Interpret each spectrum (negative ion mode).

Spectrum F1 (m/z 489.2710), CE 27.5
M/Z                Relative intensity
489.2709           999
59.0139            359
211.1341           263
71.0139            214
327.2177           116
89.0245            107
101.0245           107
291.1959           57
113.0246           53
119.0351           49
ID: C24H41O10-; most likely C24H42O10 as [M-H]-. No structure assigned.
Candidates for C24H42O10 [M-H]-, with the chance of each: CCC=CCC(OC1OC(CO)C(O)C(O)C1O)C(O)C=CC(O)CCCCCCCC(=O)O (in silico), p=0.12 | other, p=0.88

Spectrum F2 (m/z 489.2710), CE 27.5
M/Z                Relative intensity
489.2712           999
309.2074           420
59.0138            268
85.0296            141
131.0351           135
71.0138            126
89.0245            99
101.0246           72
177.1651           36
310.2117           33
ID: Ion formula C24H41O10-; adduct and structure open. Class: Fatty Acyls.

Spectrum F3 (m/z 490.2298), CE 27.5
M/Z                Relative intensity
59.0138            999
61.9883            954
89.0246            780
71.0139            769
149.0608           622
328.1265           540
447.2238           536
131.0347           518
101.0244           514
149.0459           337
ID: Tentative composition C22H36NO11-.

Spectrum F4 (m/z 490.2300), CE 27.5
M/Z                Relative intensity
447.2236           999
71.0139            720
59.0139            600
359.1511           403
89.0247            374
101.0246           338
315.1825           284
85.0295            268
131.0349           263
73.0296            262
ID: Main product ions: 447.2236 C21H35O10-, 71.0139 C3H3O2-. Tentative composition C22H36NO11-.

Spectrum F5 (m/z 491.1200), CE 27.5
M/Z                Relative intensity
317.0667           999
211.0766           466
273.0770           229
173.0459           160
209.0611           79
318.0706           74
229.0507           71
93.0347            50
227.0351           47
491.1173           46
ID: C23H23O12-; most likely C23H24O12 as [M-H]-. No structure assigned.

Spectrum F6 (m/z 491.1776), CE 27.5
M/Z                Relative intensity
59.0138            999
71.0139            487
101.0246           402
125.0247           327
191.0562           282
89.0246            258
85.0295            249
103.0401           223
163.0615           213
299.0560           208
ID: Ion formula C21H31O13-; adduct and structure open.

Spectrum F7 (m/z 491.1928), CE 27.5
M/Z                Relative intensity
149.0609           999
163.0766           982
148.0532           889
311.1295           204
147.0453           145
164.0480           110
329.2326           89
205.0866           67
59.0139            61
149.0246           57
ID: C25H31O10-; most likely C25H32O10 as [M-H]-. No structure assigned.

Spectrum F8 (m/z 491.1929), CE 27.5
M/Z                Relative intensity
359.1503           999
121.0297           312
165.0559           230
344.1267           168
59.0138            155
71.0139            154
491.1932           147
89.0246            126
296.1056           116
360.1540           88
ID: C25H31O10-; most likely C25H32O10 as [M-H]-. No structure assigned.
Candidates for C25H32O10 [M-H]-, with the chance of each: Schizandriside, COc1cc(C2c3cc(O)c(OC)cc3CC(CO)C2COC2OCC(O)C(O)C2O)ccc1O, p=0.12 | COc1cc(CC2COC(c3ccc(O)c(OC)c3)C2COC2OCC(O)C(O)C2O)ccc1O (in silico), p=0.05 | other, p=0.83

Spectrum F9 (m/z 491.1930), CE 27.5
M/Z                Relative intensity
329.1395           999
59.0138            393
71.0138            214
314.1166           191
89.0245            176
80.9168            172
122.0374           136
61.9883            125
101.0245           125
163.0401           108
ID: Ion formula C25H31O10-; adduct and structure open.

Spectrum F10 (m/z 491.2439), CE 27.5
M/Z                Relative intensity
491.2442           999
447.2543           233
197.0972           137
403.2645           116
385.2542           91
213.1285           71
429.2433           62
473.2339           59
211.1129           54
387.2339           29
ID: Peaks explained: 447.2543 C29H35O4-, 403.2645 C28H35O2-, 385.2542 C28H33O-, 197.0972 C14H13O-. Ion formula C30H35O6-; adduct and structure open.

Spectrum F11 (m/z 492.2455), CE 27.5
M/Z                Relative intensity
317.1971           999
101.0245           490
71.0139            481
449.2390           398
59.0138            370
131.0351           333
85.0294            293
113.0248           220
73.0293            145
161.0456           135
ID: Formula only (level 4): ion C22H38NO11-; adduct uncertain.

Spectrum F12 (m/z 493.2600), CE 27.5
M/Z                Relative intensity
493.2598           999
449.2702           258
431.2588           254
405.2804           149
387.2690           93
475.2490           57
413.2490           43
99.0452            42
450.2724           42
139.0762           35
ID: Peaks explained: 449.2702 C29H37O4-, 431.2588 C29H35O3-, 405.2804 C28H37O2-. Ion formula C30H37O6-; adduct and structure open. Class: Prenol lipids.

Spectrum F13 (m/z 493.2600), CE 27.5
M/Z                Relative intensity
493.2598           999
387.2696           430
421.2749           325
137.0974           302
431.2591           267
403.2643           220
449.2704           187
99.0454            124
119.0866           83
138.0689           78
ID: Ion formula C30H37O6-; adduct and structure open.

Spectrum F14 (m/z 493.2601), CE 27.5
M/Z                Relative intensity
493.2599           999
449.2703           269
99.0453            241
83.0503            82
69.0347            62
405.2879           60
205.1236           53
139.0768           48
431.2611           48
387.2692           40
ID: Tentative composition C30H37O6-.

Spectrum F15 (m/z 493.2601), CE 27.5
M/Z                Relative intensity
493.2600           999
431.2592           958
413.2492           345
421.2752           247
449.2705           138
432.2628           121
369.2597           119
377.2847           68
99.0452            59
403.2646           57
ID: Ion formula C30H37O6-; adduct and structure open.

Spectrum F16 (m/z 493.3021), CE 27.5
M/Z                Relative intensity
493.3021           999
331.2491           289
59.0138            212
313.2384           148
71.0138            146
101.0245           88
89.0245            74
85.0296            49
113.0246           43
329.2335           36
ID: Main product ions: 331.2491 C18H35O5-, 313.2384 C18H33O4-, 71.0138 C3H3O2-, 59.0138 C2H3O2-. Ion formula C24H45O10-; adduct and structure open.

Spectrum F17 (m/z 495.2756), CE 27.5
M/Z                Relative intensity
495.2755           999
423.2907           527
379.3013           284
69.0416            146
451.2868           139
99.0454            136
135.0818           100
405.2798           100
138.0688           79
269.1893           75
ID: Assigned ions: 423.2907 C28H39O3-, 379.3013 C27H39O-. C30H39O6-; most likely C30H40O6 as [M-H]-. No structure assigned.

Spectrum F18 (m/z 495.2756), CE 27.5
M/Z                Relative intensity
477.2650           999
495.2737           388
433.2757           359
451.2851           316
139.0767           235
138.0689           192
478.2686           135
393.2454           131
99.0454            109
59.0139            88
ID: C30H39O6-; most likely C30H40O6 as [M-H]-. No structure assigned.
Candidates for C30H40O6 [M-H]-, with the chance of each: Absinthin, CC1=CC2C3C4C(=C(C)C3C13C1OC(=O)C(C)C1CCC(C)(O)C23)C1OC(=O)C(C)C1CCC4(C)O, p=0.06 | 11beta-hydroxycolossolactone D, CC1=CCC(C(C)C2CC(O)C3(C)C4=C(C=C5C=CC(=O)OC(C)(C)C5CC4)C(O)CC23C)OC1=O, p=0.04 | other, p=0.90

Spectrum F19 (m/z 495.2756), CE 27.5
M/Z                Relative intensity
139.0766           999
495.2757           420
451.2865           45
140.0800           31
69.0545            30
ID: Assigned ions: 451.2865 C29H39O4-, 139.0766 C8H11O2-. Ion formula C30H39O6-; adduct and structure open.

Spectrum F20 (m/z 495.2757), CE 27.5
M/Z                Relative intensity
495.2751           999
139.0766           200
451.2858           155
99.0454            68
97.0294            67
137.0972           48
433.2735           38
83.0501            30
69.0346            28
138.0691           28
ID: C30H39O6-; most likely C30H40O6 as [M-H]-. No structure assigned.

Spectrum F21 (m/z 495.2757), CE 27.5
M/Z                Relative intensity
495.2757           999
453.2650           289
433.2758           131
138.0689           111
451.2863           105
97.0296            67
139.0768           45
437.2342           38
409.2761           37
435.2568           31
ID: Ion formula C30H39O6-; adduct and structure open.

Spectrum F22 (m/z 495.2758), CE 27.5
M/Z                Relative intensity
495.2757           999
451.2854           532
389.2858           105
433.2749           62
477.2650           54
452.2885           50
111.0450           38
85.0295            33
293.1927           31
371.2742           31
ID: C30H39O6-; most likely C30H40O6 as [M-H]-. No structure assigned.
Candidates for C30H40O6 [M-H]-, with the chance of each: Ganodermalactone I, CC1=CC(O)C(C(C)C2CC(O)C3(C)C4=C(C=C5C=CC(=O)OC(C)(C)C5CC4)CCC23C)OC1=O, p=0.09 | Kadhenrischinin C, CC1(C)OC(=O)C=CC2=CC3=C(CCC21)C1(C)CC(O)C(C2CC4CC2OC(=O)C4(C)O)C1(C)CC3, p=0.09 | Kadhenrischinin D, CC1(C)OC(=O)C=CC2=CC3=C(CCC21)C1(C)CCC(C2CC4CC2OC(=O)C4(C)O)C1(C)CC3O, p=0.06 | CC1=CC(O)C(C(C)C2CCC3(C)C4=C(C=C5C=CC(=O)OC(C)(C)C5C(O)C4)CCC23C)OC1=O (in silico), p=0.03 | other, p=0.73

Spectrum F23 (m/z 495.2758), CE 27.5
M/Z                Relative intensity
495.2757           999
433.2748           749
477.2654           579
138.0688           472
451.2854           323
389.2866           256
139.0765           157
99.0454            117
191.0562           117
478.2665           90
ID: Fragment formulas: 477.2654 C30H37O5-, 451.2854 C29H39O4-, 433.2748 C29H37O3-, 389.2866 C28H37O-, 139.0765 C8H11O2-, 99.0454 C5H7O2-. C30H39O6-; most likely C30H40O6 as [M-H]-. No structure assigned.
Candidates for C30H40O6 [M-H]-, with the chance of each: Absinthin, CC1=CC2C3C4C(=C(C)C3C13C1OC(=O)C(C)C1CCC(C)(O)C23)C1OC(=O)C(C)C1CCC4(C)O, p=0.06 | 11beta-hydroxycolossolactone D, CC1=CCC(C(C)C2CC(O)C3(C)C4=C(C=C5C=CC(=O)OC(C)(C)C5CC4)C(O)CC23C)OC1=O, p=0.04 | other, p=0.90

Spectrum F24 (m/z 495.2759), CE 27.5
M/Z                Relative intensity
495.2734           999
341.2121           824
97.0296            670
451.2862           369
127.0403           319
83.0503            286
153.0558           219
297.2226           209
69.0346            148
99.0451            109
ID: Ion formula C30H39O6-; adduct and structure open.

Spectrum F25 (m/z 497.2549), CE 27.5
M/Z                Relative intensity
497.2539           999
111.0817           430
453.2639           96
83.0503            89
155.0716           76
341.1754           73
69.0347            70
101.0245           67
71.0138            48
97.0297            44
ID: Peaks explained: 111.0817 C7H11O-, 83.0503 C5H7O-. Tentative composition C29H37O7-.

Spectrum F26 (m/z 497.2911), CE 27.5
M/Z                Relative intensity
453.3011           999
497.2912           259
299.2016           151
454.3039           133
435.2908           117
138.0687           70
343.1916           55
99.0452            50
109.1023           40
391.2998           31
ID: C30H41O6-; most likely C30H42O6 as [M-H]-. No structure assigned.

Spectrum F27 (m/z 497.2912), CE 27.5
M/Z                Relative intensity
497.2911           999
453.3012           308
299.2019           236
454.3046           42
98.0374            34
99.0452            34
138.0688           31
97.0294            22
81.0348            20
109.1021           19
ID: Main product ions: 453.3012 C29H41O4-, 299.2019 C20H27O2-, 99.0452 C5H7O2-. C30H41O6-; most likely C30H42O6 as [M-H]-. No structure assigned.

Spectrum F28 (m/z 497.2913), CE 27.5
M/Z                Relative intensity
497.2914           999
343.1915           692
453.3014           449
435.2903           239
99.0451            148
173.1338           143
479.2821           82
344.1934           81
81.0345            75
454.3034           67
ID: C30H41O6-; most likely C30H42O6 as [M-H]-. No structure assigned.

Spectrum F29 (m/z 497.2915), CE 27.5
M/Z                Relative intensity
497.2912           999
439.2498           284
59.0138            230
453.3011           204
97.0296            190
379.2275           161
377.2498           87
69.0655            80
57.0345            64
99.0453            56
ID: Peaks explained: 453.3011 C29H41O4-, 439.2498 C27H35O5-, 97.0296 C5H5O2-, 59.0138 C2H3O2-. C30H41O6-; most likely C30H42O6 as [M-H]-. No structure assigned.

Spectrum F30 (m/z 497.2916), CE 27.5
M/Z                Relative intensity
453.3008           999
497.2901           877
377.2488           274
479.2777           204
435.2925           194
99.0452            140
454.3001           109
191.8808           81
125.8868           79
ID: C30H41O6-; most likely C30H42O6 as [M-H]-. No structure assigned.
Candidates for C30H42O6 [M-H]-, with the chance of each: Ganoderic acid GS-1, CC(=CCCC(C)C1CC(=O)C2(C)C3=C(C(=O)CC12C)C1(C)CCC(=O)C(C)(C)C1CC3O)C(=O)O, p=0.22 | CC(=CCCC(C)C1CC(=O)C2(C)C3=C(C(O)CC12C)C1(C)CCC(=O)C(C)(C)C1CC3=O)C(=O)O, p=0.05 | other, p=0.73

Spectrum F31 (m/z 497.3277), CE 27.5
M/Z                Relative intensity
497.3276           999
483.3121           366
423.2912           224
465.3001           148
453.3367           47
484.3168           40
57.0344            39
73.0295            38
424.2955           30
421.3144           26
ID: Ion formula C31H45O5-; adduct and structure open.

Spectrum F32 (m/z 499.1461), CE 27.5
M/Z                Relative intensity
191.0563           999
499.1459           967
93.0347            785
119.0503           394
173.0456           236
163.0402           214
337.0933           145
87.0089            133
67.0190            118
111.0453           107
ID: C22H27O13-; most likely C22H28O13 as [M-H]-. No structure assigned.

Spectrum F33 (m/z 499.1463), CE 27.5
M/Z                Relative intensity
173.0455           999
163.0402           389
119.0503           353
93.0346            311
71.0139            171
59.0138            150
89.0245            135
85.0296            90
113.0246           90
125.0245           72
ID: C22H27O13-; most likely C22H28O13 as [M-H]-. No structure assigned. Class: Organooxygen compounds.

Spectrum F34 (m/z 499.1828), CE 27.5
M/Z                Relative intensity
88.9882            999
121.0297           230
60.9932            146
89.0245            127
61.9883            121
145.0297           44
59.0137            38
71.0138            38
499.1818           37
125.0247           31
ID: Fragment formulas: 145.0297 C9H5O2-, 121.0297 C7H5O2-, 89.0245 C3H5O3-, 88.9882 C2HO4-, 60.9932 CHO3-. Formula only (level 4): ion C23H31O12-; adduct uncertain.

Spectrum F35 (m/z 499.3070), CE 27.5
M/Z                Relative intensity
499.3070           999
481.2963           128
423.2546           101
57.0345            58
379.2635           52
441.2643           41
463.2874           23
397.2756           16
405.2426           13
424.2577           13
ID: Fragments: 481.2963 C30H41O5-, 441.2643 C27H37O5-, 423.2546 C27H35O4-, 57.0345 C3H5O-. Ion formula C30H43O6-; adduct and structure open.

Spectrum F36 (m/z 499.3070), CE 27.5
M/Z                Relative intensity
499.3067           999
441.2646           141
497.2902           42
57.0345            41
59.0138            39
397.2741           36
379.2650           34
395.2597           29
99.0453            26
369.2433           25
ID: Ion formula C30H43O6-; adduct and structure open.

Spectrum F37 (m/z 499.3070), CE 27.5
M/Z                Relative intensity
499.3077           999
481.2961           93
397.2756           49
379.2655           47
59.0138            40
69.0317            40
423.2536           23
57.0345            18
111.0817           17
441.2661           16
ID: Ion formula C30H43O6-; adduct and structure open.

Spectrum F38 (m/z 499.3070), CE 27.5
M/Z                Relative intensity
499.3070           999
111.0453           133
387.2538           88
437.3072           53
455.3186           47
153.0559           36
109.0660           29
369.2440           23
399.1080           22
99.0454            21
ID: Ion formula C30H43O6-; adduct and structure open.

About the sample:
Study organism: Schisandra chinensis
Acquired on: Q Exactive
Dataset: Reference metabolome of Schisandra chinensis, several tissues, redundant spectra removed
